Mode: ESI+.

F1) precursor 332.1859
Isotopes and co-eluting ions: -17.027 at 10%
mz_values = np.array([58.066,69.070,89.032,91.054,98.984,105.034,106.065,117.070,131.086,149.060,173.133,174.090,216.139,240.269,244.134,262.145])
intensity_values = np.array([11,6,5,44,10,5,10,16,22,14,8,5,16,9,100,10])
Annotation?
Composition C19H26NO4+; not identified further. tR 23.8 min. Energy setting: 40.
Assigned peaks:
  58.066 C3H8N+
  69.070 C5H9+
  91.054 C7H7+
  105.034 C7H5O+
  106.065 C7H8N+
  117.070 C9H9+
  131.086 C10H11+
  149.060 C9H9O2+
  173.133 C13H17+
  216.139 C14H18NO+
  244.134 C15H18NO2+
  262.145 C15H20NO3+

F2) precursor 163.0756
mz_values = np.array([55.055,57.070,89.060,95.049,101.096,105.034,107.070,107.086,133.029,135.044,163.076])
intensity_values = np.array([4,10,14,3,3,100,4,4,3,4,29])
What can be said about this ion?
Composition C10H11O2+; not identified further. tR 23.8 min. Energy setting: 40.
Assigned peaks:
  105.034 C7H5O+
  107.086 C8H11+
  163.076 precursor
Candidates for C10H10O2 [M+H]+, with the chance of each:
  0.48 Benzoylacetone, CC(=O)CC(=O)c1ccccc1
  0.10 Allyl benzoate, C=CCOC(=O)c1ccccc1
  0.42 none of these

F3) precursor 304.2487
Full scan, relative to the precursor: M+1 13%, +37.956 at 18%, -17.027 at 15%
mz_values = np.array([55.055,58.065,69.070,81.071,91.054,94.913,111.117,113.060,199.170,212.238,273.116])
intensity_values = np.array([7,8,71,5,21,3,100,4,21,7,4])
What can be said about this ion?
Composition C16H34NO4+; not identified further. Likely class: Carboxylic acids and derivatives. tR 23.9 min. Energy setting: 40.
Assigned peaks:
  55.055 C4H7+
  69.070 C5H9+
  81.071 C6H9+
  91.054 C7H7+
  111.117 C8H15+
  199.170 C12H23O2+
  212.238 C14H30N+

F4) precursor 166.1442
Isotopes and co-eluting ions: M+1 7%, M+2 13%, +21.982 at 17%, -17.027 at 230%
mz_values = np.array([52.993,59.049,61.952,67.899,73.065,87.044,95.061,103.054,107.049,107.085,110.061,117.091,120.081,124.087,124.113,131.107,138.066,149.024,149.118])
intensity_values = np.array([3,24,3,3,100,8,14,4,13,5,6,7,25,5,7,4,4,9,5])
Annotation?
Likely formula C7H16O3 ([M+NH4]+, ion C7H20NO3+). tR 23.9 min. Energy setting: 40.
Assigned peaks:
  59.049 C3H7O+
  73.065 C4H9O+
  87.044 C4H7O2+
  117.091 C6H13O2+
  131.107 C7H15O2+
  149.118 C7H17O3+
Candidates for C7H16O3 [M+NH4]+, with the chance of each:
  0.13 1-(1-methoxypropan-2-yloxy)propan-2-ol, COCC(C)OCC(C)O
  0.04 1-(2-methoxypropoxy)propan-2-ol, COC(C)COCC(C)O
  0.04 2-(1-methoxypropan-2-yloxy)propan-1-ol, COCC(C)OC(C)CO
  0.03 1-ethoxy-2-(2-methoxyethoxy)ethane, CCOCCOCCOC
  0.76 none of these

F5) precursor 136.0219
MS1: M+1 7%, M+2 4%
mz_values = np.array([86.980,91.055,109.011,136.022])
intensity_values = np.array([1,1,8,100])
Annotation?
Composition C7H6NS+; not identified further. tR 23.9 min. Energy setting: 40.
Assigned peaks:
  109.011 C6H5S+
  136.022 precursor

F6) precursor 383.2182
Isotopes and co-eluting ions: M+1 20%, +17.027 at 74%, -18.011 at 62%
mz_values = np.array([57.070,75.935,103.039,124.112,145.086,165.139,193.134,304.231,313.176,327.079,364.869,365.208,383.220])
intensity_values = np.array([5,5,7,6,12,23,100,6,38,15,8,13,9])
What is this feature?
Formula only (level 4): C19H30N2O6, [M+H]+. tR 23.8 min. Energy setting: 40.
Assigned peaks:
  57.070 C4H9+
  103.039 C4H7O3+
  124.112 C8H14N+
  145.086 C7H13O3+
  165.139 C10H17N2+
  193.134 C11H17N2O+
  313.176 C15H25N2O5+
  365.208 C19H29N2O5+
  383.220 precursor

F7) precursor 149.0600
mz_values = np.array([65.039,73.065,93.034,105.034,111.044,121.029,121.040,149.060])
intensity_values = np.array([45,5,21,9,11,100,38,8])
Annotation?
Composition C9H9O2+; not identified further. tR 23.8 min. Energy setting: 40.
Assigned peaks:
  65.039 C5H5+
  93.034 C6H5O+
  105.034 C7H5O+
  111.044 C6H7O2+
  121.029 C7H5O2+
  149.060 precursor
Candidates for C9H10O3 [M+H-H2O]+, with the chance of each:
  0.11 Ethyl salicylate, CCOC(=O)c1ccccc1O
  0.03 2-Ethoxybenzoic acid, CCOc1ccccc1C(=O)O
  0.86 none of these

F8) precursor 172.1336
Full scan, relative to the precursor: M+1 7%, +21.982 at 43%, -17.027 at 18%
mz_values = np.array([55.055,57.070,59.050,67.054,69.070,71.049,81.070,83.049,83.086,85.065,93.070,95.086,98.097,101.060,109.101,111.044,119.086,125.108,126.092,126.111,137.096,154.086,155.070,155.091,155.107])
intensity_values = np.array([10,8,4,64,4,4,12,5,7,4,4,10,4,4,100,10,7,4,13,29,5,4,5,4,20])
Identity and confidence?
Composition C9H18NO2+; not identified further. tR 23.8 min. Energy setting: 40.
Assigned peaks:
  55.055 C4H7+
  57.070 C4H9+
  59.050 C3H7O+
  67.054 C5H7+
  71.049 C4H7O+
  81.070 C6H9+
  83.049 C5H7O+
  83.086 C6H11+
  95.086 C7H11+
  101.060 C5H9O2+
  109.101 C8H13+
  119.086 C9H11+
  137.096 C9H13O+
  155.107 C9H15O2+

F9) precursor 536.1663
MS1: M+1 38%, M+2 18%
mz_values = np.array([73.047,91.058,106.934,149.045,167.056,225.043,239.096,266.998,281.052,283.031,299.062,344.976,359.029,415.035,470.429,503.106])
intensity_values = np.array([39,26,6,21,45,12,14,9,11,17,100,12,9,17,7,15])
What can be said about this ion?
Not annotated. tR 23.8 min. Energy setting: 40.

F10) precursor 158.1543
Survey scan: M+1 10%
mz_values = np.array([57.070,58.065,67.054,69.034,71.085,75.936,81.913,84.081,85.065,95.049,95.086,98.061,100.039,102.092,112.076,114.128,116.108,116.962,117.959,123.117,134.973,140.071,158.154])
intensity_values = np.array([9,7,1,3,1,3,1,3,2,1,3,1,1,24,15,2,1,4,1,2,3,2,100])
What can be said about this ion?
Composition C9H20NO+; not identified further. tR 23.8 min. Energy setting: 40.
Assigned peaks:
  57.070 C4H9+
  58.065 C3H8N+
  67.054 C5H7+
  69.034 C4H5O+
  84.081 C5H10N+
  85.065 C5H9O+
  95.086 C7H11+
  102.092 C5H12NO+
  114.128 C7H16N+
  116.108 C6H14NO+
  123.117 C9H15+
  158.154 precursor

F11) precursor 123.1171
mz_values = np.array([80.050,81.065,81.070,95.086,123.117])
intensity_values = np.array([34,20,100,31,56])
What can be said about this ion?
Composition C9H15+; not identified further. tR 23.9 min. Energy setting: 40.
Assigned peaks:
  81.070 C6H9+
  95.086 C7H11+
  123.117 precursor

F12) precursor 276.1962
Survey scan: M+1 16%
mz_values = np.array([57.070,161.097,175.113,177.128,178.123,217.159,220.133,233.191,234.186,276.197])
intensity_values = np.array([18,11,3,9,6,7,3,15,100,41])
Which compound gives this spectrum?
Composition C17H26NO2+; not identified further. tR 23.9 min. Energy setting: 40.
Assigned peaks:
  57.070 C4H9+
  161.097 C11H13O+
  177.128 C12H17O+
  178.123 C11H16NO+
  217.159 C15H21O+
  233.191 C16H25O+
  234.186 C15H24NO+
  276.197 precursor

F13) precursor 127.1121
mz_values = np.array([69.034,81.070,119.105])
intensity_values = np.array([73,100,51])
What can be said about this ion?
Composition C8H15O+; not identified further. tR 23.8 min. Energy setting: 40.
Assigned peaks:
  69.034 C4H5O+
  81.070 C6H9+
Candidates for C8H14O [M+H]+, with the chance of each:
  0.08 3-ethenylhex-5-en-2-ol, C=CCC(C=C)C(C)O
  0.03 1-ethoxy-2-methylidenecyclopentane, C=C1CCCC1OCC
  0.89 none of these

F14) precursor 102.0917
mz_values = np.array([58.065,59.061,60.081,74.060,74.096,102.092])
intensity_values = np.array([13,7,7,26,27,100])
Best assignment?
Composition C5H12NO+; not identified further. Likely class: Carboxylic acids and derivatives. tR 23.8 min. Energy setting: 40.
Assigned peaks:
  58.065 C3H8N+
  60.081 C3H10N+
  74.060 C3H8NO+
  74.096 C4H12N+
  102.092 precursor

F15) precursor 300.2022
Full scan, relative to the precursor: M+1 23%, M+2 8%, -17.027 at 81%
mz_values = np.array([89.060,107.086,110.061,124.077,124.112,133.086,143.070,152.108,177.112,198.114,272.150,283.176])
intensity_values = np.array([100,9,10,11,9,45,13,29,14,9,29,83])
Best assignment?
Composition C12H30NO7+; not identified further. Likely class: Organooxygen compounds. tR 23.8 min. Energy setting: 40.
Assigned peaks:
  89.060 C4H9O2+
  107.086 C8H11+
  133.086 C6H13O3+
  143.070 C7H11O3+
  152.108 C9H14NO+
  283.176 C12H27O7+

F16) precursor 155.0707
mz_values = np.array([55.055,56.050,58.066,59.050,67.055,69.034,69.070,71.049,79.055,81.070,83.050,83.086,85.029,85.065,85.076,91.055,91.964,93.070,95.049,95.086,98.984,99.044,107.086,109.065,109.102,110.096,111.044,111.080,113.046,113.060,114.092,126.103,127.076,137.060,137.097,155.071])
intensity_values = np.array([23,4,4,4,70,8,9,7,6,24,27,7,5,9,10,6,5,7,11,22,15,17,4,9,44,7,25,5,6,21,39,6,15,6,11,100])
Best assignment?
Composition C8H11O3+; not identified further. May be an in-source fragment. tR 23.9 min. Energy setting: 40.
Assigned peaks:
  55.055 C4H7+
  59.050 C3H7O+
  67.055 C5H7+
  69.034 C4H5O+
  69.070 C5H9+
  71.049 C4H7O+
  79.055 C6H7+
  81.070 C6H9+
  83.050 C5H7O+
  83.086 C6H11+
  85.029 C4H5O2+
  85.065 C5H9O+
  91.055 C7H7+
  93.070 C7H9+
  95.049 C6H7O+
  99.044 C5H7O2+
  109.065 C7H9O+
  111.044 C6H7O2+
  111.080 C7H11O+
  113.060 C6H9O2+
  127.076 C7H11O2+
  137.060 C8H9O2+
  155.071 precursor

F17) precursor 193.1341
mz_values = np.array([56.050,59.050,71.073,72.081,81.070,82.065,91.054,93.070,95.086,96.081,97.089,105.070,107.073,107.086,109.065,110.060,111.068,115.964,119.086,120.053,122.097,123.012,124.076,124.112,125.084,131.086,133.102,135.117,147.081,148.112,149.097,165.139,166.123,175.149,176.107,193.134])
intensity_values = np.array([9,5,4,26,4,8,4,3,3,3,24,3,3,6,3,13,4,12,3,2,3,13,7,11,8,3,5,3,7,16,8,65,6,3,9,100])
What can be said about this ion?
Composition C11H17N2O+; not identified further. tR 23.9 min. Energy setting: 40.
Assigned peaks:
  56.050 C3H6N+
  59.050 C3H7O+
  72.081 C4H10N+
  81.070 C6H9+
  82.065 C5H8N+
  91.054 C7H7+
  93.070 C7H9+
  95.086 C7H11+
  96.081 C6H10N+
  105.070 C8H9+
  107.086 C8H11+
  109.065 C7H9O+
  110.060 C6H8NO+
  119.086 C9H11+
  122.097 C8H12N+
  124.076 C7H10NO+
  124.112 C8H14N+
  131.086 C10H11+
  133.102 C10H13+
  135.117 C10H15+
  147.081 C10H11O+
  148.112 C10H14N+
  149.097 C10H13O+
  165.139 C10H17N2+
  166.123 C10H16NO+
  176.107 C11H14NO+
  193.134 precursor

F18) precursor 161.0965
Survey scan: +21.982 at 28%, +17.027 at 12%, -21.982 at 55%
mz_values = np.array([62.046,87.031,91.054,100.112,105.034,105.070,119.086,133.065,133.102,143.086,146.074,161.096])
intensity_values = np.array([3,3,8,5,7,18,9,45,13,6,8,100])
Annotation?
Composition C11H13O+; not identified further. May be an in-source fragment. tR 23.8 min. Energy setting: 40.
Assigned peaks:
  91.054 C7H7+
  105.034 C7H5O+
  105.070 C8H9+
  119.086 C9H11+
  133.065 C9H9O+
  133.102 C10H13+
  143.086 C11H11+
  146.074 C10H10O+•
  161.096 precursor

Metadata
Mass spectrometer: Thermo Q Exactive HF-X Orbitrap
Run details: method: positive ion data-dependent MS/MS; run type: pooled QC; material: Blood (serum); chromatography: HILIC; SeQuant ZIC- pHILIC (150 x 2.1mm,5um)
Title: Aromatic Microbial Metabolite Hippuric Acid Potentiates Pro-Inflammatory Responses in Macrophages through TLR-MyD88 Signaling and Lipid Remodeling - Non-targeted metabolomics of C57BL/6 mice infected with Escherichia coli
